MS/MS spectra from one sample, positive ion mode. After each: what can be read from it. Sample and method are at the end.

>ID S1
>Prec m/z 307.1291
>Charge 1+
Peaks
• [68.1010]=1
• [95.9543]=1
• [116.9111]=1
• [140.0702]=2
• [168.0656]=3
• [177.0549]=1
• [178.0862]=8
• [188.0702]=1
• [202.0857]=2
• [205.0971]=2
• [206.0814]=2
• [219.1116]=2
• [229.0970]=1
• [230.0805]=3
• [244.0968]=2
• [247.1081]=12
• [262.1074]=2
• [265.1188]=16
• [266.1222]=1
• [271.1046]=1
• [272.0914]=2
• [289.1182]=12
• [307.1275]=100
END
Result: Ion C15H19N2O5+, likely [M+H]+ of C15H18N2O5; structure open. Elutes at 162 s.
Assigned peaks: 140.0702: C7H10NO2+; 168.0656: C8H10NO3+; 177.0549: C10H9O3+; 178.0862: C10H12NO2+; 188.0702: C11H10NO2+; 202.0857: C12H12NO2+; 205.0971: C11H13N2O2+; 206.0814: C11H12NO3+; 229.0970: C13H13N2O2+; 230.0805: C13H12NO3+; 244.0968: C14H14NO3+; 247.1081: C13H15N2O3+; 262.1074: C14H16NO4+; 265.1188: C13H17N2O4+; 272.0914: C15H14NO4+; 289.1182: C15H17N2O4+; 307.1275: C15H19N2O5+ (precursor)

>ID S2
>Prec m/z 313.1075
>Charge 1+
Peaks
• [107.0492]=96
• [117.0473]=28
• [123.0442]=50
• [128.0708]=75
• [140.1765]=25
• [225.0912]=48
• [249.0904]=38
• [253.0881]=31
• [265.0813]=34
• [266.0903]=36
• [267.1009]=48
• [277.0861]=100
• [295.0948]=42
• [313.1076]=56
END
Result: The ion is C18H17O5+. Elutes at 161 s.
Assigned peaks: 107.0492: C7H7O+; 123.0442: C7H7O2+; 225.0912: C15H13O2+; 249.0904: C17H13O2+; 267.1009: C17H15O3+; 277.0861: C18H13O3+; 313.1076: C18H17O5+ (precursor)

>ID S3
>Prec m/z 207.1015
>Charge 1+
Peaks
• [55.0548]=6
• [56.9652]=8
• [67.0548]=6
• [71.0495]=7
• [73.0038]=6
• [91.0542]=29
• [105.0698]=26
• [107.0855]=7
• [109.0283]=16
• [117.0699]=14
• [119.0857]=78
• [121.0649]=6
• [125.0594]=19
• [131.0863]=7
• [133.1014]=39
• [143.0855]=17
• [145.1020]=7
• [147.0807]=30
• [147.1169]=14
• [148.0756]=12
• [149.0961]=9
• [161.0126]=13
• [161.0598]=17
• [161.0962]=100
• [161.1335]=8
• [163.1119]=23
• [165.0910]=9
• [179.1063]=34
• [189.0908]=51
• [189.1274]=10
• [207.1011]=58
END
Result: The ion is C12H15O3+. Elutes at 161 s.
Assigned peaks: 55.0548: C4H7+; 67.0548: C5H7+; 71.0495: C4H7O+; 91.0542: C7H7+; 105.0698: C8H9+; 107.0855: C8H11+; 109.0283: C6H5O2+; 117.0699: C9H9+; 119.0857: C9H11+; 121.0649: C8H9O+; 125.0594: C7H9O2+; 131.0863: C10H11+; 133.1014: C10H13+; 143.0855: C11H11+; 145.1020: C11H13+; 147.0807: C10H11O+; 149.0961: C10H13O+; 161.0598: C10H9O2+; 161.0962: C11H13O+; 163.1119: C11H15O+; 165.0910: C10H13O2+; 179.1063: C11H15O2+; 189.0908: C12H13O2+; 207.1011: C12H15O3+ (precursor)

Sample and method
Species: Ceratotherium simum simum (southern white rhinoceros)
Mass spectrometer: Q Exactive
Health: healthy
Material: feces
Method: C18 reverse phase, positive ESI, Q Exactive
Extract: methanol-water (1:1)
Sex: male
Data set: SD Zoo - Rhino fecal samples 2019
